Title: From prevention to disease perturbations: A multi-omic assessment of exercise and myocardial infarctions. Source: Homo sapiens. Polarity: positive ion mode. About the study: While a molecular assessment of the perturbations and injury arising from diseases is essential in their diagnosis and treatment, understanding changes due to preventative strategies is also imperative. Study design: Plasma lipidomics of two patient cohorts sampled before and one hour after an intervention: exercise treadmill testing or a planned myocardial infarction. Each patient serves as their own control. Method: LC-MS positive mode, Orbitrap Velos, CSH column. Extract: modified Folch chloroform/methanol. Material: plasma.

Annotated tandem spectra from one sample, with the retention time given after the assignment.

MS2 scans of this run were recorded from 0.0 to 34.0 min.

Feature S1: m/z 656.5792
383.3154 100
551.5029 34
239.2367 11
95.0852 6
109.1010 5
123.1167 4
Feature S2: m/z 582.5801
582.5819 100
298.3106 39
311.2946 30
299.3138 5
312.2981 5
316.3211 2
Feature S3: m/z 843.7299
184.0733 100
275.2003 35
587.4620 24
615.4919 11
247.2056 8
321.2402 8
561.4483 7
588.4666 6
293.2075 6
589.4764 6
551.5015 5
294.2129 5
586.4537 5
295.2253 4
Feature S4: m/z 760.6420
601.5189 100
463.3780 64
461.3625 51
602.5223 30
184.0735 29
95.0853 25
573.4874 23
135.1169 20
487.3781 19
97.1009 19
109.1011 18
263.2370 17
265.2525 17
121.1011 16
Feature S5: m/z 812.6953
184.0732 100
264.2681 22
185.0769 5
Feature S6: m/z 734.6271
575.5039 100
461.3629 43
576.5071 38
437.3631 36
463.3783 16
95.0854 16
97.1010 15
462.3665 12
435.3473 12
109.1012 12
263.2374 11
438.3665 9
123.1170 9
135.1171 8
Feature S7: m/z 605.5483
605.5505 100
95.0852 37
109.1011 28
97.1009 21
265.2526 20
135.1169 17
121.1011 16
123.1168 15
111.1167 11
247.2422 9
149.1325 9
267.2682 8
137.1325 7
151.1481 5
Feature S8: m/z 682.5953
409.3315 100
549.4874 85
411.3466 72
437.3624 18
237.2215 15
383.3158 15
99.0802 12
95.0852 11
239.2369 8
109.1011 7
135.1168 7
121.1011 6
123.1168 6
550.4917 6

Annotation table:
S1 (656.5792): Likely formula C39H74O6 ([M+NH4]+, ion C39H78NO6+). Likely class: Glycerolipids. tR 1470 s.
Peak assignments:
  551.5029 C35H67O4+
  383.3154 C23H43O4+
  239.2367 C16H31O+
  109.1010 C8H13+
  95.0852 C7H11+
S2 (582.5801): Ion formula C37H76NO3+; adduct and structure open. tR 1489 s.
Peak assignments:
  582.5819 precursor
  316.3211 C19H42NO2+
  311.2946 C20H39O2+
  298.3106 C19H40NO+
S3 (843.7299): sphingomyelin; SM 44:1;O2; C49H99N2O6P; [M+H]+. tR 1493 s.
Peak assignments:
  295.2253 C18H31O3+
  275.2003 C18H27O2+
  247.2056 C17H27O+
  184.0733 C5H15NO4P+
S4 (760.6420): Level 3: TG 44:4 | C47H82O6 | [M+NH4]+. tR 1495 s.
Peak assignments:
  601.5189 C39H69O4+
  573.4874 C37H65O4+
  487.3781 C31H51O4+
  463.3780 C29H51O4+
  461.3625 C29H49O4+
  265.2525 C18H33O+
  263.2370 C18H31O+
  135.1169 C10H15+
  121.1011 C9H13+
  109.1011 C8H13+
  97.1009 C7H13+
  95.0853 C7H11+
S5 (812.6953): [M+H]+ of HexCer 18:1;O2/24:0, C48H93NO8; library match, given at the level the spectrum supports. Compound class: hexosylceramide. tR 1454 s.
Peak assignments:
  264.2681 C18H34N+
  184.0732 C9H12O4+•
S6 (734.6271): [M+NH4]+ of TG 42:3, C45H80O6 (rule-based lipid annotation). tR 1490 s.
Peak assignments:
  575.5039 C37H67O4+
  463.3783 C29H51O4+
  461.3629 C29H49O4+
  437.3631 C27H49O4+
  435.3473 C27H47O4+
  263.2374 C18H31O+
  135.1171 C10H15+
  123.1170 C9H15+
  109.1012 C8H13+
  97.1010 C7H13+
  95.0854 C7H11+
S7 (605.5483): Ion formula C39H73O4+; adduct and structure open. tR 1445 s.
Peak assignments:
  605.5505 precursor
  267.2682 C18H35O+
  265.2526 C18H33O+
  247.2422 C18H31+
  151.1481 C11H19+
  149.1325 C11H17+
  137.1325 C10H17+
  135.1169 C10H15+
  123.1168 C9H15+
  121.1011 C9H13+
  111.1167 C8H15+
  109.1011 C8H13+
  97.1009 C7H13+
  95.0852 C7H11+
S8 (682.5953): [M+NH4]+ of TG 38:1, C41H76O6 (rule-based lipid annotation). Only the total of carbons and double bonds is known. tR 1466 s.
Peak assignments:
  549.4874 C35H65O4+
  437.3624 C27H49O4+
  411.3466 C25H47O4+
  409.3315 C25H45O4+
  383.3158 C23H43O4+
  239.2369 C16H31O+
  237.2215 C16H29O+
  135.1168 C10H15+
  123.1168 C9H15+
  121.1011 C9H13+
  109.1011 C8H13+
  99.0802 C6H11O+
  95.0852 C7H11+
